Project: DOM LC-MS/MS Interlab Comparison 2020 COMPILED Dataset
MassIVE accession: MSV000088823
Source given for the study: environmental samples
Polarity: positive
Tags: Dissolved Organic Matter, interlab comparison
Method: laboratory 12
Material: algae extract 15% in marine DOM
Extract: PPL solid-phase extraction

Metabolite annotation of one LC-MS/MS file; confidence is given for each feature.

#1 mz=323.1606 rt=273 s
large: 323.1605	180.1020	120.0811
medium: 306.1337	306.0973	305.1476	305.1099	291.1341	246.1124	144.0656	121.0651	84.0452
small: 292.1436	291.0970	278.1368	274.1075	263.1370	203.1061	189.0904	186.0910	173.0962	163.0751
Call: C16H23N2O5+; most likely C16H22N2O5 as [M+H]+. No structure assigned. Class: Carboxylic acids and derivatives. (p = 0.92).
Peaks: 84.0452 C4H6NO+; 120.0811 C8H10N+; 121.0651 C8H9O+; 144.0656 C6H10NO3+ (loss of C10H13NO2); 163.0751 C10H11O2+ (loss of C6H12N2O3); 173.0962 C12H13O+ (loss of C4H10N2O4); 180.1020 C10H14NO2+ (loss of C6H9NO3); 186.0910 C12H12NO+ (loss of C4H11NO4); 246.1124 C14H16NO3+ (loss of C2H7NO2); 274.1075 C15H16NO4+ (loss of CH7NO); 291.1341 C15H19N2O4+ (loss of CH4O); 306.1337 C16H20NO5+ (loss of NH3); 323.1605 C16H23N2O5+ (precursor)
Possible structures for C16H22N2O5 [M+H]+ (probability): COC(=O)C(N)CCC(=O)NC(Cc1ccccc1)C(=O)OC (in silico) (19%); not listed (81%)

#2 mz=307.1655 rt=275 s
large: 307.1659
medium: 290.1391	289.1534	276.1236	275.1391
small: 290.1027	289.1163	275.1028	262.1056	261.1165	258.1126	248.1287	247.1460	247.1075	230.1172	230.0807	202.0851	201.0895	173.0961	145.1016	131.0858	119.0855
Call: Ion formula C16H23N2O4+; adduct and structure open. (p = 0.97).
Peaks: 119.0855 C9H11+ (loss of C7H12N2O4); 131.0858 C10H11+ (loss of C6H12N2O4); 145.1016 C11H13+ (loss of C5H10N2O4); 173.0961 C12H13O+ (loss of C4H10N2O3); 247.1075 C13H15N2O3+ (loss of C3H8O); 248.1287 C14H18NO3+ (loss of C2H5NO); 258.1126 C15H16NO3+ (loss of CH7NO); 275.1391 C15H19N2O3+ (loss of CH4O); 276.1236 C15H18NO4+ (loss of CH5N); 290.1391 C16H20NO4+ (loss of NH3); 307.1659 C16H23N2O4+ (precursor)

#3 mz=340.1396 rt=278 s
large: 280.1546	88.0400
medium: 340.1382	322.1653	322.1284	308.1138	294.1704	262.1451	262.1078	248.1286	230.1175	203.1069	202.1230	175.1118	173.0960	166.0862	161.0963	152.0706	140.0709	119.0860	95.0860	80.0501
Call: Ion formula C16H22NO7+; adduct and structure open. (p = 0.99).
Peaks: 80.0501 C5H6N+; 88.0400 C3H6NO2+; 95.0860 C7H11+; 119.0860 C9H11+; 140.0709 C7H10NO2+; 152.0706 C8H10NO2+ (loss of C8H12O5); 161.0963 C11H13O+ (loss of C5H9NO6); 166.0862 C9H12NO2+ (loss of C7H10O5); 173.0960 C12H13O+ (loss of C4H9NO6); 175.1118 C12H15O+ (loss of C4H7NO6); 202.1230 C13H16NO+ (loss of C3H6O6); 203.1069 C13H15O2+ (loss of C3H7NO5); 230.1175 C14H16NO2+ (loss of C2H6O5); 248.1286 C14H18NO3+ (loss of C2H4O4); 262.1078 C14H16NO4+ (loss of C2H6O3); 262.1451 C15H20NO3+ (loss of CH2O4); 308.1138 C15H18NO6+ (loss of CH4O); 322.1284 C16H20NO6+ (loss of H2O); 340.1382 C16H22NO7+ (precursor)

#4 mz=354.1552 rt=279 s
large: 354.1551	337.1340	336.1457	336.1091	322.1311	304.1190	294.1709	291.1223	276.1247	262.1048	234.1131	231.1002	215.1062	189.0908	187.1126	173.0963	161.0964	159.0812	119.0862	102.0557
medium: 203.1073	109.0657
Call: Ion formula C17H24NO7+; adduct and structure open. (p = 0.97).
Peaks: 102.0557 C4H8NO2+; 109.0657 C7H9O+; 119.0862 C9H11+; 159.0812 C11H11O+ (loss of C6H13NO6); 161.0964 C11H13O+ (loss of C6H11NO6); 173.0963 C12H13O+ (loss of C5H11NO6); 187.1126 C13H15O+ (loss of C4H9NO6); 189.0908 C12H13O2+ (loss of C5H11NO5); 203.1073 C13H15O2+ (loss of C4H9NO5); 234.1131 C13H16NO3+ (loss of C4H8O4); 276.1247 C15H18NO4+ (loss of C2H6O3); 304.1190 C16H18NO5+ (loss of CH6O2); 336.1457 C17H22NO6+ (loss of H2O); 354.1551 C17H24NO7+ (precursor)

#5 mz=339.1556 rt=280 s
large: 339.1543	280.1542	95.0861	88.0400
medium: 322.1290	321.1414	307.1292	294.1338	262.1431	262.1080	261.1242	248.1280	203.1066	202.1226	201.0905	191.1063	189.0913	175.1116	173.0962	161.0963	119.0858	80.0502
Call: Best ion formula, uncertain: C16H23N2O6+. (p = 0.75).
Peaks: 80.0502 C5H6N+; 88.0400 C3H6NO2+; 95.0861 C7H11+; 119.0858 C9H11+; 161.0963 C11H13O+ (loss of C5H10N2O5); 173.0962 C12H13O+ (loss of C4H10N2O5); 175.1116 C12H15O+ (loss of C4H8N2O5); 189.0913 C12H13O2+ (loss of C4H10N2O4); 191.1063 C12H15O2+ (loss of C4H8N2O4); 202.1226 C13H16NO+ (loss of C3H7NO5); 203.1066 C13H15O2+ (loss of C3H8N2O4); 248.1280 C14H18NO3+ (loss of C2H5NO3); 261.1242 C14H17N2O3+ (loss of C2H6O3); 262.1080 C14H16NO4+ (loss of C2H7NO2); 280.1542 C15H22NO4+ (loss of CHNO2); 294.1338 C15H20NO5+ (loss of CH3NO); 307.1292 C15H19N2O5+ (loss of CH4O); 322.1290 C16H20NO6+ (loss of NH3); 339.1543 C16H23N2O6+ (precursor)

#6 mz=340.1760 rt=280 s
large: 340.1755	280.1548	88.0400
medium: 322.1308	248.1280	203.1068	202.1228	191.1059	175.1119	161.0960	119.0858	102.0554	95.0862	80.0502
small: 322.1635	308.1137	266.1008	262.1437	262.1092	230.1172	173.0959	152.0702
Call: C17H26NO6+; most likely C17H25NO6 as [M+H]+. No structure assigned. Class: Carboxylic acids and derivatives. (p = 0.80).
Peaks: 80.0502 C5H6N+; 88.0400 C3H6NO2+; 95.0862 C7H11+; 102.0554 C4H8NO2+; 119.0858 C9H11+; 152.0702 C8H10NO2+ (loss of C9H16O4); 161.0960 C11H13O+ (loss of C6H13NO5); 173.0959 C12H13O+ (loss of C5H13NO5); 175.1119 C12H15O+ (loss of C5H11NO5); 202.1228 C13H16NO+ (loss of C4H10O5); 203.1068 C13H15O2+ (loss of C4H11NO4); 248.1280 C14H18NO3+ (loss of C3H8O3); 262.1092 C14H16NO4+ (loss of C3H10O2); 262.1437 C15H20NO3+ (loss of C2H6O3); 280.1548 C15H22NO4+ (loss of C2H4O2); 340.1755 C17H26NO6+ (precursor)

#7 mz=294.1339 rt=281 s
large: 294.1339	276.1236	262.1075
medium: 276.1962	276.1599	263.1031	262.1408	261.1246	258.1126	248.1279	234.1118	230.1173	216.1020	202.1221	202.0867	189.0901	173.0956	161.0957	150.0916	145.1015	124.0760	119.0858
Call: C15H20NO5+; most likely C15H19NO5 as [M+H]+. No structure assigned. (p = 0.91).
Peaks: 119.0858 C9H11+ (loss of C6H9NO5); 124.0760 C7H10NO+ (loss of C8H10O4); 145.1015 C11H13+ (loss of C4H7NO5); 150.0916 C9H12NO+ (loss of C6H8O4); 161.0957 C11H13O+ (loss of C4H7NO4); 202.0867 C12H12NO2+ (loss of C3H8O3); 216.1020 C13H14NO2+ (loss of C2H6O3); 248.1279 C14H18NO3+ (loss of CH2O2); 258.1126 C15H16NO3+ (loss of 2 H2O); 262.1075 C14H16NO4+ (loss of CH4O); 276.1236 C15H18NO4+ (loss of H2O); 294.1339 C15H20NO5+ (precursor)

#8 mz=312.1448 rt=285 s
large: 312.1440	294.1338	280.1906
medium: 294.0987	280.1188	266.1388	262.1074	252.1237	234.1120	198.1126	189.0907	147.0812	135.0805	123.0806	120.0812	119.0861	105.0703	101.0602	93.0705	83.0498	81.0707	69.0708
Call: Ion formula C15H22NO6+; adduct and structure open. (p = 0.99).
Peaks: 69.0708 C5H9+; 81.0707 C6H9+; 83.0498 C5H7O+; 93.0705 C7H9+; 101.0602 C5H9O2+; 105.0703 C8H9+; 119.0861 C9H11+ (loss of C6H11NO6); 120.0812 C8H10N+ (loss of C7H12O6); 135.0805 C9H11O+ (loss of C6H11NO5); 147.0812 C10H11O+ (loss of C5H11NO5); 189.0907 C12H13O2+ (loss of C3H9NO4); 198.1126 C10H16NO3+ (loss of C5H6O3); 252.1237 C13H18NO4+ (loss of C2H4O2); 262.1074 C14H16NO4+ (loss of CH6O2); 266.1388 C14H20NO4+ (loss of CH2O2); 280.1188 C14H18NO5+ (loss of CH4O); 294.1338 C15H20NO5+ (loss of H2O); 312.1440 C15H22NO6+ (precursor)

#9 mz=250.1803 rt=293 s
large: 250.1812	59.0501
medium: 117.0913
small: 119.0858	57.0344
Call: Ion formula C15H24NO2+; adduct and structure open. (p = 0.99).
Peaks: 57.0344 C3H5O+ (loss of C12H19NO); 59.0501 C3H7O+ (loss of C12H17NO); 117.0913 C6H13O2+ (loss of C9H11N); 119.0858 C9H11+ (loss of C6H13NO2); 250.1812 C15H24NO2+ (precursor)

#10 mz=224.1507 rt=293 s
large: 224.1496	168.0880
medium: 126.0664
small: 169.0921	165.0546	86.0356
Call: C10H18N5O+; most likely C10H17N5O as [M+H]+. No structure assigned. Class: Triazines. (p = 0.98).
Peaks: 126.0664 C5H8N3O+ (loss of C5H10N2); 168.0880 C6H10N5O+ (loss of C4H8); 224.1496 C10H18N5O+ (precursor)
Possible structures for C10H17N5O [M+H]+ (probability): CC(C)(C)Nc1nc(NC2CC2)nc(=O)[nH]1 (49%); C=CCOc1nc(N)nc(NC(C)(C)C)n1 (in silico) (4%); not listed (47%)

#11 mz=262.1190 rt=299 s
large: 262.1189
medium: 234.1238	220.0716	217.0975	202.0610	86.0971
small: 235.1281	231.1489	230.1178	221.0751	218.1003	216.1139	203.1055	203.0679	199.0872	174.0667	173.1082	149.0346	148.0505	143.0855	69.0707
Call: Neutral formula C13H15N3O3 ([M+H]+); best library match Imazapyr, SMILES CC(C)C1(C)N=C(c2ncccc2C(=O)O)NC1=O.
Peaks: 69.0707 C5H9+ (loss of C8H7N3O3); 86.0971 C5H12N+ (loss of C8H4N2O3); 148.0505 C7H6N3O+ (loss of C6H10O2); 149.0346 C7H5N2O2+ (loss of C6H11NO); 173.1082 C11H13N2+ (loss of C2H3NO3); 174.0667 C9H8N3O+ (loss of C4H8O2); 199.0872 C12H11N2O+ (loss of CH5NO2); 202.0610 C10H8N3O2+ (loss of C3H8O); 216.1139 C12H14N3O+ (loss of CH2O2); 217.0975 C12H13N2O2+ (loss of CH3NO); 220.0716 C10H10N3O3+ (loss of C3H6); 234.1238 C12H16N3O2+ (loss of CO); 262.1189 C13H16N3O3+ (precursor)

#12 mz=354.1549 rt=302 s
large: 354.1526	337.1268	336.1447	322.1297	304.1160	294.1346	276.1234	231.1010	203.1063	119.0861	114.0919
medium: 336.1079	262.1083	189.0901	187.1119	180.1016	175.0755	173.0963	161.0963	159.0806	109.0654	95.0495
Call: Ion formula C17H24NO7+; adduct and structure open. (p = 1.00).
Peaks: 95.0495 C6H7O+; 109.0654 C7H9O+; 114.0919 C6H12NO+; 119.0861 C9H11+; 159.0806 C11H11O+ (loss of C6H13NO6); 161.0963 C11H13O+ (loss of C6H11NO6); 173.0963 C12H13O+ (loss of C5H11NO6); 175.0755 C11H11O2+ (loss of C6H13NO5); 180.1016 C10H14NO2+ (loss of C7H10O5); 187.1119 C13H15O+ (loss of C4H9NO6); 203.1063 C13H15O2+ (loss of C4H9NO5); 262.1083 C14H16NO4+ (loss of C3H8O3); 276.1234 C15H18NO4+ (loss of C2H6O3); 294.1346 C15H20NO5+ (loss of C2H4O2); 322.1297 C16H20NO6+ (loss of CH4O); 336.1447 C17H22NO6+ (loss of H2O); 354.1526 C17H24NO7+ (precursor)

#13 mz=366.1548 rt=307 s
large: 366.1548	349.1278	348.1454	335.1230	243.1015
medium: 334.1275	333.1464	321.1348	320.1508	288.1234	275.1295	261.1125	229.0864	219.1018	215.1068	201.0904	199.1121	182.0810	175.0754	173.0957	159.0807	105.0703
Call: Ion formula C18H24NO7+; adduct and structure open. (p = 1.00).
Peaks: 105.0703 C8H9+; 159.0807 C11H11O+; 173.0957 C12H13O+ (loss of C6H11NO6); 175.0754 C11H11O2+ (loss of C7H13NO5); 182.0810 C9H12NO3+ (loss of C9H12O4); 199.1121 C14H15O+ (loss of C4H9NO6); 215.1068 C14H15O2+ (loss of C4H9NO5); 219.1018 C13H15O3+ (loss of C5H9NO4); 229.0864 C14H13O3+ (loss of C4H11NO4); 243.1015 C15H15O3+ (loss of C3H9NO4); 261.1125 C15H17O4+ (loss of C3H7NO3); 275.1295 C16H19O4+ (loss of C2H5NO3); 288.1234 C16H18NO4+ (loss of C2H6O3); 320.1508 C17H22NO5+ (loss of CH2O2); 321.1348 C17H21O6+ (loss of CH3NO); 348.1454 C18H22NO6+ (loss of H2O); 366.1548 C18H24NO7+ (precursor)

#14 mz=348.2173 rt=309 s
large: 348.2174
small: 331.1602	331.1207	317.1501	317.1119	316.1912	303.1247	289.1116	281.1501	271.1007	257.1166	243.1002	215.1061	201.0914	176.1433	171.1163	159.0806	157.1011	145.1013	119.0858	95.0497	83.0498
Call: Ion formula C20H30NO4+; adduct and structure open. (p = 0.96).
Peaks: 83.0498 C5H7O+; 95.0497 C6H7O+; 119.0858 C9H11+; 145.1013 C11H13+; 157.1011 C12H13+ (loss of C8H17NO4); 159.0806 C11H11O+ (loss of C9H19NO3); 176.1433 C12H18N+ (loss of C8H12O4); 201.0914 C13H13O2+ (loss of C7H17NO2); 316.1912 C19H26NO3+ (loss of CH4O); 348.2174 C20H30NO4+ (precursor)

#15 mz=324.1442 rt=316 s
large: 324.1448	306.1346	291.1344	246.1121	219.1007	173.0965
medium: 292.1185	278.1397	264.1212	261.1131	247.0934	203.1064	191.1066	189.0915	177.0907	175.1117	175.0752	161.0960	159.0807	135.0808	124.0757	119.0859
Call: Ion formula C16H22NO6+; adduct and structure open. (p = 0.97).
Peaks: 119.0859 C9H11+; 124.0757 C7H10NO+; 135.0808 C9H11O+ (loss of C7H11NO5); 159.0807 C11H11O+ (loss of C5H11NO5); 161.0960 C11H13O+ (loss of C5H9NO5); 173.0965 C12H13O+ (loss of C4H9NO5); 175.0752 C11H11O2+ (loss of C5H11NO4); 175.1117 C12H15O+ (loss of C4H7NO5); 177.0907 C11H13O2+ (loss of C5H9NO4); 189.0915 C12H13O2+ (loss of C4H9NO4); 191.1066 C12H15O2+ (loss of C4H7NO4); 203.1064 C13H15O2+ (loss of C3H7NO4); 261.1131 C15H17O4+ (loss of CH5NO2); 278.1397 C15H20NO4+ (loss of CH2O2); 292.1185 C15H18NO5+ (loss of CH4O); 306.1346 C16H20NO5+ (loss of H2O); 324.1448 C16H22NO6+ (precursor)

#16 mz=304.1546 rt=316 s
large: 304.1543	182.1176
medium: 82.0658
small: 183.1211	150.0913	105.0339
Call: Level 2: Cocaine | C17H21NO4 | [M+H]+ | COC(=O)C1C(OC(=O)c2ccccc2)CC2CCC1N2C. (Benzenoids / Benzene and substituted derivatives).
Peaks: 82.0658 C5H8N+; 105.0339 C7H5O+ benzoyl; 150.0913 C9H12NO+ (loss of C8H10O3); 182.1176 C10H16NO2+ (piece *C1CC2CCC(C1C(=O)OC)N2C); 304.1543 C17H22NO4+ (precursor)

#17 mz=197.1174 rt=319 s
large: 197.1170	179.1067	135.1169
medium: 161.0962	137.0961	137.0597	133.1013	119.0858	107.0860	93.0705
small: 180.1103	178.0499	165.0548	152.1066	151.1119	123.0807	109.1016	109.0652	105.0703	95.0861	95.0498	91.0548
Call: C11H16O3, seen as [M+H]+. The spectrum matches Loliolide, CC1(C)CC(O)CC2(C)OC(=O)C=C12 (MSI level 2). (Organoheterocyclic compounds / Benzofurans).
Peaks: 91.0548 C7H7+ (loss of C4H10O3); 93.0705 C7H9+ (loss of C4H8O3); 95.0498 C6H7O+ (loss of C5H10O2); 95.0861 C7H11+ (loss of C4H6O3); 105.0703 C8H9+ (loss of C3H8O3); 107.0860 C8H11+ (loss of C3H6O3); 109.0652 C7H9O+ (loss of C4H8O2); 109.1016 C8H13+ (loss of C3H4O3); 119.0858 C9H11+ (loss of C2H6O3); 135.1169 C10H15+ (loss of CH2O3); 137.0597 C8H9O2+ (loss of C3H8O); 137.0961 C9H13O+ (loss of C2H4O2); 151.1119 C10H15O+ (loss of CH2O2); 161.0962 C11H13O+ (loss of 2 H2O); 179.1067 C11H15O2+ (loss of H2O); 197.1170 C11H17O3+ (precursor)

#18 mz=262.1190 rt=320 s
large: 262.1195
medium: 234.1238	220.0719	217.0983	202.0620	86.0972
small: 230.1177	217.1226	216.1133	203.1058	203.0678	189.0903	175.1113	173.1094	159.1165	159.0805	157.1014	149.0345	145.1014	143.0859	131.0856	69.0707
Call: Level 3: C13H15N3O3 | [M+H]+ | Imazapyr or isomer | CC(C)C1(C)N=C(c2ncccc2C(=O)O)NC1=O.
Peaks: 69.0707 C5H9+ (loss of C8H7N3O3); 86.0972 C5H12N+ (loss of C8H4N2O3); 149.0345 C7H5N2O2+ (loss of C6H11NO); 202.0620 C10H8N3O2+ (loss of C3H8O); 216.1133 C12H14N3O+ (loss of CH2O2); 217.0983 C12H13N2O2+ (loss of CH3NO); 220.0719 C10H10N3O3+ (loss of C3H6); 234.1238 C12H16N3O2+ (loss of CO); 262.1195 C13H16N3O3+ (precursor)

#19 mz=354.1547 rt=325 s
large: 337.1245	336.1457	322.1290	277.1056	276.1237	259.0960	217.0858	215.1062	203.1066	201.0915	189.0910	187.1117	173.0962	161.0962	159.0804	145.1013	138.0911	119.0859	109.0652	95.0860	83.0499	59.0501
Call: Ion formula C17H24NO7+; adduct and structure open. (p = 0.99).
Peaks: 59.0501 C3H7O+; 83.0499 C5H7O+; 95.0860 C7H11+; 109.0652 C7H9O+; 119.0859 C9H11+; 138.0911 C8H12NO+; 145.1013 C11H13+; 159.0804 C11H11O+ (loss of C6H13NO6); 161.0962 C11H13O+ (loss of C6H11NO6); 173.0962 C12H13O+ (loss of C5H11NO6); 187.1117 C13H15O+ (loss of C4H9NO6); 189.0910 C12H13O2+ (loss of C5H11NO5); 201.0915 C13H13O2+ (loss of C4H11NO5); 203.1066 C13H15O2+ (loss of C4H9NO5); 217.0858 C13H13O3+ (loss of C4H11NO4); 276.1237 C15H18NO4+ (loss of C2H6O3); 322.1290 C16H20NO6+ (loss of CH4O); 336.1457 C17H22NO6+ (loss of H2O)

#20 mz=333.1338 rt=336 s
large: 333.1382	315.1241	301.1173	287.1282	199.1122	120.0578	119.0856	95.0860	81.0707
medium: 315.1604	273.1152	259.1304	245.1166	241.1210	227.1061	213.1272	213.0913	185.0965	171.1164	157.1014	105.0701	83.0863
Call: C18H21O6+; most likely C18H20O6 as [M+H]+. No structure assigned. (p = 0.93).
Peaks: 81.0707 C6H9+; 83.0863 C6H11+; 95.0860 C7H11+; 105.0701 C8H9+; 119.0856 C9H11+; 120.0578 C8H8O+•; 157.1014 C12H13+ (loss of C6H8O6); 171.1164 C13H15+ (loss of C5H6O6); 185.0965 C13H13O+ (loss of C5H8O5); 199.1122 C14H15O+ (loss of C4H6O5); 213.0913 C14H13O2+ (loss of C4H8O4); 213.1272 C15H17O+ (loss of C3H4O5); 287.1282 C17H19O4+ (loss of CH2O2); 315.1241 C18H19O5+ (loss of H2O); 333.1382 C18H21O6+ (precursor)
